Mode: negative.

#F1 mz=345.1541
59.0136/36 = C2H3O2-
71.0136/109 = C3H3O2-
75.0085/344 = C2H3O3-
85.0292/172 = C4H5O2-
87.0086/59 = C3H3O3-
95.0136/27 = C5H3O2-
99.0083/72 = C4H3O3-
112.0163/31
113.0241/331 = C5H5O3-
114.0274/21
116.0110/18
129.0188/25 = C5H5O4-
157.0135/33 = C6H5O5-
169.1233/18 = C10H17O2-
199.0968/27 = C10H15O4-
285.1334/32 = C14H21O6- loss of C2H4O2
327.1436/19 = C16H23O7- loss of H2O
345.1543/999 = C16H25O8- precursor
Call: Ion C16H25O8-, likely [M-H]- of C16H26O8; structure open. Confidence 0.94. Elutes at 403 s. Collision energy 35.

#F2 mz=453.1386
59.0137/203 = C2H3O2-
71.0136/121 = C3H3O2-
75.0084/99 = C2H3O3-
85.0292/428 = C4H5O2-
87.0086/60 = C3H3O3-
95.0135/133 = C5H3O2-
99.0084/101 = C4H3O3-
103.0035/53 = C3H3O4-
113.0241/886 = C5H5O3-
117.0192/63 = C4H5O4-
129.0191/64 = C5H5O4-
149.0606/53 = C9H9O2-
175.0237/96 = C6H7O6-
189.1280/68 = C13H17O-
233.1174/102 = C14H17O3-
259.0965/69 = C15H15O4-
277.1073/999 = C15H17O5-
278.1108/121
Call: Ion C21H25O11-, likely [M-H]- of C21H26O11; structure open. Confidence 0.98. Elutes at 407 s. Collision energy 35.

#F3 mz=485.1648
59.0137/349 = C2H3O2-
71.0136/285 = C3H3O2-
75.0085/172 = C2H3O3-
85.0292/599 = C4H5O2-
87.0084/138 = C3H3O3-
95.0135/227 = C5H3O2-
99.0085/316 = C4H3O3-
103.0033/113 = C3H3O4-
113.0241/999 = C5H5O3-
117.0189/159 = C4H5O4-
165.0554/112 = C9H9O3-
175.0245/131 = C6H7O6-
182.0580/184 = C9H10O4-•
218.0941/211 = C13H14O3-•
233.1176/384 = C14H17O3-
250.1204/544 = C14H18O4-•
265.1436/198 = C15H21O4-
309.1327/107 = C16H21O6-
Call: Composition C22H29O12-; not identified further. Confidence 1.00. Elutes at 402 s. Collision energy 35.

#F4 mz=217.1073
57.0344/22
59.0137/126 = C2H3O2-
79.9571/11
88.0402/11
89.0063/15
113.0969/999 = C7H13O-
114.1002/65
135.0449/19
137.0605/56 = C8H9O2- loss of C2H8O3
155.1074/356 = C9H15O2- loss of CH2O3
156.1106/37
157.0865/178 = C8H13O3- loss of C2H4O2
158.0900/16
199.0971/10
217.1071/71 = C10H17O5- precursor
Call: Composition C10H17O5-; not identified further. Confidence 1.00. Elutes at 416 s. Collision energy 35.

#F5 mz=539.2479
59.9170/49
60.0285/13
75.0085/33 = C2H3O3-
85.0293/11 = C4H5O2-
113.0239/19 = C5H5O3-
333.2056/7 = C20H29O4-
479.2285/11 = C25H35O9- loss of C2H4O2
509.2376/60 = C26H37O10- loss of CH2O
510.2398/14
521.2365/32 = C27H37O10- loss of H2O
522.2416/6
539.2481/999 = C27H39O11- precursor
Call: Composition C27H39O11-; not identified further. Likely class: Steroids and steroid derivatives. Confidence 0.98. Elutes at 417 s. Collision energy 35.

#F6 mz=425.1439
59.0136/248 = C2H3O2-
71.0136/124 = C3H3O2-
75.0085/269 = C2H3O3-
85.0292/402 = C4H5O2-
87.0084/97 = C3H3O3-
89.0241/79
95.0135/117 = C5H3O2-
99.0084/216 = C4H3O3-
103.0035/59 = C3H3O4-
113.0241/999 = C5H5O3-
117.0190/160 = C4H5O4-
129.0193/85 = C5H5O4-
175.0242/129 = C6H7O6-
204.1148/269 = C13H16O2-•
205.1228/331 = C13H17O2-
248.1053/61
249.1125/239 = C14H17O4-
425.1456/138 = C20H25O10- precursor
Call: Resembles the [M-H]- spectrum of alpha-CEHC glucuronide (Cc1c(C)c2c(c(C)c1OC1OC(C(=O)O)C(O)C(O)C1O)CCC(C)(CCC(=O)O)O2, m/z 453.1766); the precursor differs by -C2H4. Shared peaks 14, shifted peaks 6. Ion C20H25O10-, neutral C20H26O10. The link is tentative. Elutes at 402 s. Collision energy 35.

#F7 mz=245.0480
79.9571/80
96.9599/30
165.0916/999 = C10H13O2- loss of SO3
166.0950/106
227.1283/33
245.0481/572 = C10H13O5S- precursor
Call: Ion C10H13O5S-, likely [M-H]- of C10H14O5S; structure open. Likely class: Organic sulfuric acids and derivatives. Confidence 0.99. Elutes at 406 s. Collision energy 35.

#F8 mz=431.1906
57.0345/84 = C3H5O-
59.0137/273 = C2H3O2-
71.0136/372 = C3H3O2-
72.9929/131 = C2HO3-
75.0085/999 = C2H3O3-
85.0292/747 = C4H5O2-
87.0085/236 = C3H3O3-
89.0240/100 = C3H5O3-
99.0083/110 = C4H3O3-
101.0243/74 = C4H5O3-
112.0162/114 = C5H4O3-•
113.0241/982 = C5H5O3-
116.0110/107
117.0191/73 = C4H5O4-
129.0917/144 = C7H13O2-
255.1593/135 = C14H23O4-
387.2014/314 = C19H31O8- loss of CO2
431.1909/196 = C20H31O10- precursor
Call: Ion C20H31O10-, likely [M-H]- of C20H32O10; structure open. Confidence 0.99. Elutes at 418 s. Collision energy 35.

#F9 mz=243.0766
56.0140/13
74.0245/140 = C2H4NO2-
100.0037/697 = C3H2NO3-
101.0070/24
116.0502/22
142.0658/999 = C10H8N-
143.0692/107
168.0450/128 = C11H6NO- loss of C2H5NO2
169.0486/11
199.0873/48 = C12H11N2O- loss of CO2
Call: Composition C13H11N2O3-; not identified further. Confidence 1.00. Elutes at 402 s. Collision energy 35.

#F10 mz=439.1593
59.0137/331 = C2H3O2-
71.0136/133 = C3H3O2-
75.0086/316 = C2H3O3-
85.0292/390 = C4H5O2-
87.0084/108 = C3H3O3-
89.0242/89
95.0136/108 = C5H3O2-
99.0084/232 = C4H3O3-
103.0033/114 = C3H3O4-
113.0241/999 = C5H5O3-
117.0189/127 = C4H5O4-
129.0189/96 = C5H5O4-
175.0241/128 = C6H7O6-
218.1305/255 = C14H18O2-•
219.1384/457 = C14H19O2-
262.1199/178 = C15H18O4-•
263.1281/324 = C15H19O4-
439.1602/242 = C21H27O10- precursor
Call: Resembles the [M-H]- spectrum of alpha-CEHC glucuronide (Cc1c(C)c2c(c(C)c1OC1OC(C(=O)O)C(O)C(O)C1O)CCC(C)(CCC(=O)O)O2, m/z 453.1766); the precursor differs by -CH2. (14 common, 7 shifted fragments) Ion C21H27O10-, neutral C21H28O10. Most simply one CH2 fewer (demethylated form or lower homolog), position undetermined. The scaffold is a hypothesis. Elutes at 411 s. Collision energy 35.

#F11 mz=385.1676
57.0344/7
59.0137/32 = C2H3O2-
71.0136/10
75.0085/15 = C2H3O3-
85.0292/46 = C4H5O2-
95.0134/9
96.9598/360 = HO4S-
99.0084/15 = C4H3O3-
113.0241/79 = C5H5O3-
126.0924/8
133.0141/8
175.0243/7
193.0351/7
209.0812/12
209.1176/35 = C12H17O3-
355.1576/93 = C18H27O5S- loss of CH2O
356.1608/16
385.1678/999 = C19H29O6S- precursor
Call: Ion C19H29O6S-, likely [M-H]- of C19H30O6S; structure open. Confidence 0.94. Elutes at 413 s. Collision energy 35.

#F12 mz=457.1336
57.0344/68 = C3H5O-
59.0137/177 = C2H3O2-
71.0136/103 = C3H3O2-
72.9929/121 = C2HO3-
85.0292/394 = C4H5O2-
89.0242/85 = C3H5O3-
95.0135/117 = C5H3O2-
103.0034/81 = C3H3O4-
113.0241/999 = C5H5O3-
123.0813/67 = C8H11O-
131.0347/57 = C5H7O4-
133.0140/53 = C4H5O5-
175.0242/68 = C6H7O6-
193.0350/122 = C6H9O7-
237.1125/745 = C13H17O4-
238.1163/73
281.1022/180 = C14H17O6-
281.1745/109
Call: Ion C20H25O12-, likely [M-H]- of C20H26O12; structure open. Confidence 0.98. Elutes at 402 s. Collision energy 35.

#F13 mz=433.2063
59.0137/253 = C2H3O2-
71.0136/323 = C3H3O2-
72.9929/94 = C2HO3-
75.0085/652 = C2H3O3-
85.0292/526 = C4H5O2-
87.0085/298 = C3H3O3-
99.0085/206 = C4H3O3-
113.0241/999 = C5H5O3-
115.0034/82 = C4H3O4-
127.0761/396 = C7H11O2-
157.0134/128 = C6H5O5-
175.0242/162 = C6H7O6-
239.1644/240 = C14H23O3-
257.1750/896 = C14H25O4-
258.1785/155
371.2070/157 = C19H31O7- loss of CH2O3
389.2160/72 = C19H33O8- loss of CO2
433.2069/904 = C20H33O10- precursor
Call: Ion C20H33O10-, likely [M-H]- of C20H34O10; structure open. Confidence 0.97. Elutes at 422 s. Collision energy 35.

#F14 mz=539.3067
101.0717/13
127.0510/288 = C5H7N2O2-
128.0347/37
128.0544/12
140.1079/29
145.0615/468 = C5H9N2O3-
146.0647/23
207.1495/137 = C12H19N2O-
208.1534/11
225.1602/53 = C12H21N2O2-
251.1394/136 = C13H19N2O3-
252.1427/21
269.1499/999 = C13H21N2O4-
270.1530/121
364.1789/63
Call: Composition C26H43N4O8-; not identified further. Likely class: Carboxylic acids and derivatives. Confidence 0.98. Elutes at 408 s. Collision energy 35.

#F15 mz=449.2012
59.0137/303 = C2H3O2-
71.0136/324 = C3H3O2-
72.9929/248 = C2HO3-
73.0292/106 = C3H5O2-
75.0085/518 = C2H3O3-
85.0292/361 = C4H5O2-
87.0084/255 = C3H3O3-
89.0241/142 = C3H5O3-
99.0085/137 = C4H3O3-
103.0033/176 = C3H3O4-
113.0241/981 = C5H5O3-
115.0398/150 = C5H7O3-
145.0500/158 = C6H9O4-
175.0243/153 = C6H7O6-
193.0347/221 = C6H9O7-
255.1598/130 = C14H23O4-
273.1700/654 = C14H25O5-
449.2018/999 = C20H33O11- precursor
Call: Ion C20H33O11-, likely [M-H]- of C20H34O11; structure open. Confidence 0.98. Elutes at 402 s. Collision energy 35.

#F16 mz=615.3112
71.0135/54 = C3H3O2-
75.0085/143 = C2H3O3-
85.0292/80 = C4H5O2-
87.0084/34
96.9599/34
99.0086/24
113.0241/202 = C5H5O3-
127.0509/88 = C5H7N2O2-
145.0614/139 = C5H9N2O3-
169.0864/56 = C9H13O3-
175.0244/30
207.1500/35
251.1398/46 = C13H19N2O3-
269.1499/392 = C13H21N2O4-
270.1533/36
285.1331/24
345.1542/999 = C16H25O8-
346.1576/140
Call: Composition C29H47N2O12-; not identified further. Confidence 0.96. Elutes at 408 s. Collision energy 35.

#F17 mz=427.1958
57.0345/55 = C3H5O-
59.0137/176 = C2H3O2-
71.0136/413 = C3H3O2-
72.9929/55 = C2HO3-
75.0085/999 = C2H3O3-
85.0292/518 = C4H5O2-
87.0084/182 = C3H3O3-
89.0242/61 = C3H5O3-
99.0085/139 = C4H3O3-
109.0655/51 = C7H9O-
112.0164/63
113.0241/992 = C5H5O3-
115.0033/49 = C4H3O4-
117.0190/53 = C4H5O4-
129.0190/49 = C5H5O4-
157.0137/65 = C6H5O5-
175.0244/65 = C6H7O6-
427.1963/837 = C21H31O9- precursor
Call: Ion C21H31O9-, likely [M-H]- of C21H32O9; structure open. Confidence 0.96. Elutes at 419 s. Collision energy 35.

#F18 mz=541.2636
71.0136/6 = C3H3O2-
75.0085/61 = C2H3O3-
85.0292/32 = C4H5O2-
99.0086/5 = C4H3O3-
113.0241/57 = C5H5O3-
157.0135/7 = C6H5O5-
175.0242/8 = C6H7O6-
335.2220/9 = C20H31O4-
365.1828/12
449.2551/8
481.2433/8 = C25H37O9- loss of C2H4O2
511.2541/19 = C26H39O10- loss of CH2O
512.2585/6
523.2524/35 = C27H39O10- loss of H2O
524.2565/8
541.2640/999 = C27H41O11- precursor
Call: Composition C27H41O11-; not identified further. Likely class: Steroids and steroid derivatives. Confidence 1.00. Elutes at 411 s. Collision energy 35.

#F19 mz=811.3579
85.0292/231 = C4H5O2-
87.0087/67 = C3H3O3-
99.0088/44 = C4H3O3-
112.0163/44
113.0242/564 = C5H5O3-
129.0193/53 = C5H5O4-
129.0919/99 = C7H13O2-
157.0141/46 = C6H5O5-
167.1440/55 = C11H19O-
175.0243/97 = C6H7O6-
193.0347/138 = C6H9O7-
269.1502/37
361.1861/493 = C17H29O8-
387.1647/136 = C18H27O9-
405.1751/999 = C18H29O10-
406.1777/241
541.2630/260 = C27H41O11-
542.2679/80
Call: Composition C36H59O20-; not identified further. Confidence 0.95. Elutes at 406 s. Collision energy 35.

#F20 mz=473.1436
59.0137/259 = C2H3O2-
71.0136/80 = C3H3O2-
75.0084/132 = C2H3O3-
85.0292/408 = C4H5O2-
87.0084/71 = C3H3O3-
95.0135/117 = C5H3O2-
99.0085/187 = C4H3O3-
103.0035/61 = C3H3O4-
113.0241/887 = C5H5O3-
115.0034/58 = C4H3O4-
117.0189/110 = C4H5O4-
129.0191/70 = C5H5O4-
175.0242/178 = C6H7O6-
189.0555/47 = C11H9O3-
253.1223/74 = C17H17O2-
297.1123/999 = C18H17O4-
298.1157/179
473.1443/40 = C24H25O10- precursor
Call: Ion C24H25O10-, likely [M-H]- of C24H26O10; structure open. Confidence 0.99. Elutes at 414 s. Collision energy 35.
Chance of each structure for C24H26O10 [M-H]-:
Enterolactone 3''-glucuronide, O=C1OCC(Cc2cccc(OC3OC(C(=O)O)C(O)C(O)C3O)c2)C1Cc1cccc(O)c1: 0.41
Enterolactone 3'-glucuronide, O=C1OCC(Cc2cccc(O)c2)C1Cc1cccc(OC2OC(C(=O)O)C(O)C(O)C2O)c1: 0.17
none of these: 0.42

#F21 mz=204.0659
52.0192/44 = C3H2N-
57.8954/17
82.0297/88 = C4H4NO-
103.0550/292 = C8H7-
117.0708/124 = C9H9- loss of C2HNO3
125.0244/48 = C6H5O3- loss of C5H5N
130.0659/675 = C9H8N- loss of C2H2O3
131.0695/55
132.0816/134 = C9H10N- loss of C2O3
145.9895/17
160.0763/999 = C10H10NO- loss of CO2
161.0798/94
204.0659/118 = C11H10NO3- precursor
Call: Ion C11H10NO3-, likely [M-H]- of C11H11NO3; structure open. Confidence 0.99. Elutes at 404 s. Collision energy 35.
Chance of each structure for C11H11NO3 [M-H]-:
N-Cinnamoylglycine, O=C(O)CNC(=O)C=Cc1ccccc1: 0.48
none of these: 0.52

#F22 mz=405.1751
57.0343/106 = C3H5O-
59.0137/273 = C2H3O2-
71.0137/347 = C3H3O2-
72.9929/121 = C2HO3-
75.0085/999 = C2H3O3-
85.0292/877 = C4H5O2-
87.0085/190 = C3H3O3-
95.0136/90 = C5H3O2-
99.0085/119 = C4H3O3-
112.0162/120 = C5H4O3-•
113.0241/943 = C5H5O3-
115.0034/80 = C4H3O4-
116.0113/116
129.0918/321 = C7H13O2-
167.1435/157 = C11H19O-
361.1852/234 = C17H29O8- loss of CO2
387.1652/99 = C18H27O9- loss of H2O
405.1753/316 = C18H29O10- precursor
Call: Composition C18H29O10-; not identified further. Confidence 1.00. Elutes at 404 s. Collision energy 35.

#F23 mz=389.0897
59.0136/44 = C2H3O2-
71.0137/39
75.0086/94 = C2H3O3-
79.9571/999
80.9649/471 = HO3S-
85.0292/85 = C4H5O2-
113.0240/119 = C5H5O3-
195.0656/77 = C10H11O4-
213.1490/122
218.0938/39
233.1175/73 = C14H17O3-
235.0968/43 = C13H15O4-
248.1046/102 = C14H16O4-•
250.1203/159 = C14H18O4-•
263.1281/102 = C15H19O4-
265.1437/96 = C15H21O4-
307.1179/92 = C16H19O6- loss of H2O3S
389.0904/274 = C16H21O9S- precursor
Call: Ion C16H21O9S-, likely [M-H]- of C16H22O9S; structure open. Confidence 0.96. Elutes at 420 s. Collision energy 35.

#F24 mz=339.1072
57.0345/54 = C3H5O-
59.0137/749 = C2H3O2-
71.0136/258 = C3H3O2-
75.0085/256 = C2H3O3-
85.0292/863 = C4H5O2-
87.0084/224 = C3H3O3-
89.0241/202 = C3H5O3-
95.0135/259 = C5H3O2-
99.0084/366 = C4H3O3-
103.0034/85 = C3H3O4-
113.0241/999 = C5H5O3-
115.0033/130 = C4H3O4-
117.0189/261 = C4H5O4-
129.0189/137 = C5H5O4-
148.0525/463 = C9H8O2-•
149.0560/55
163.0759/799 = C10H11O2-
164.0796/50
Call: Ion C16H19O8-, likely [M-H]- of C16H20O8; structure open. Likely class: Organooxygen compounds. Confidence 0.99. Elutes at 415 s. Collision energy 35.

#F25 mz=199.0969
59.0137/22
83.0499/36
119.0499/209 = C8H7O- loss of C2H8O3
120.0534/17
135.0807/11
137.0968/230 = C9H13O- loss of CH2O3
138.1001/16
155.1073/999 = C9H15O2- loss of CO2
156.1106/77
181.0865/82 = C10H13O3- loss of H2O
199.0969/240 = C10H15O4- precursor
Call: Composition C10H15O4-; not identified further. Confidence 1.00. Elutes at 419 s. Collision energy 35.

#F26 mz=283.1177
57.0346/23
59.0137/18
71.0500/16
74.0245/17
81.0706/61 = C6H9-
127.0510/18
130.0871/62
137.0968/94 = C9H13O-
145.0615/25
151.1124/39
195.1384/100 = C12H19O2- loss of C2O4
203.0712/15
221.1176/18
239.1282/999 = C13H19O4- loss of CO2
240.1317/130
242.1392/16
265.1433/18
283.1178/84 = C14H19O6- precursor
Call: Ion C14H19O6-, likely [M-H]- of C14H20O6; structure open. Confidence 0.96. Elutes at 418 s. Collision energy 35.
Chance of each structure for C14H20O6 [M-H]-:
Cc1c(CCCC(C)O)oc(CCC(=O)O)c1C(=O)O: 0.19
CC1OC1C1(C(=O)O)CCCCC1(C(=O)O)C1OC1C: 0.05
none of these: 0.76

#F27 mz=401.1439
59.0137/373 = C2H3O2-
71.0137/137 = C3H3O2-
75.0085/101 = C2H3O3-
85.0292/638 = C4H5O2-
89.0241/86 = C3H5O3-
95.0135/153 = C5H3O2-
99.0084/253 = C4H3O3-
103.0033/103 = C3H3O4-
113.0241/902 = C5H5O3-
115.0035/60 = C4H3O4-
117.0189/90 = C4H5O4-
129.0191/65 = C5H5O4-
165.0916/999 = C10H13O2-
166.0947/77
175.0239/61 = C6H7O6-
186.1494/201
225.1125/564 = C12H17O4-
226.1156/77
Call: Ion C18H25O10-, likely [M-H]- of C18H26O10; structure open. Confidence 0.99. Elutes at 419 s. Collision energy 35.

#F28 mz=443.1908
59.0137/300 = C2H3O2-
71.0136/243 = C3H3O2-
72.9929/108 = C2HO3-
75.0085/488 = C2H3O3-
85.0292/528 = C4H5O2-
87.0084/95 = C3H3O3-
89.0241/98 = C3H5O3-
95.0134/127 = C5H3O2-
99.0084/143 = C4H3O3-
103.0035/76 = C3H3O4-
113.0241/999 = C5H5O3-
117.0191/81 = C4H5O4-
125.0605/201 = C7H9O2-
175.0243/135 = C6H7O6-
193.0349/89 = C6H9O7-
267.1233/69 = C14H19O5-
267.1594/297 = C15H23O4-
443.1922/560 = C21H31O10- precursor
Call: Ion C21H31O10-, likely [M-H]- of C21H32O10; structure open. Confidence 0.97. Elutes at 401 s. Collision energy 35.

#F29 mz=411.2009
59.0137/218 = C2H3O2-
71.0136/265 = C3H3O2-
72.9929/96 = C2HO3-
75.0085/517 = C2H3O3-
85.0292/469 = C4H5O2-
87.0085/130 = C3H3O3-
89.0241/114 = C3H5O3-
95.0136/83 = C5H3O2-
99.0084/90 = C4H3O3-
103.0034/77
113.0241/806 = C5H5O3-
117.0190/61 = C4H5O4-
157.0138/51 = C6H5O5-
175.0244/64 = C6H7O6-
193.0349/81
235.1333/402
331.1537/85
411.2015/999 = C21H31O8- precursor
Call: Level 3: related to the [M-H]- ion of Androsterone glucuronide, CC12CCC3C(CCC4CC(OC5OC(C(=O)O)C(O)C(O)C5O)CCC43C)C1CCC2=O, with -C4H6 (-54.0470 Da). 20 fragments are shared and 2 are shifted. Likely C21H32O8, observed as [M-H]-. The scaffold is a hypothesis. Elutes at 418 s. Collision energy 35.

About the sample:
Mass spectrometer: Thermo Orbitrap Exploris 480
Run type: pooled QC
Sample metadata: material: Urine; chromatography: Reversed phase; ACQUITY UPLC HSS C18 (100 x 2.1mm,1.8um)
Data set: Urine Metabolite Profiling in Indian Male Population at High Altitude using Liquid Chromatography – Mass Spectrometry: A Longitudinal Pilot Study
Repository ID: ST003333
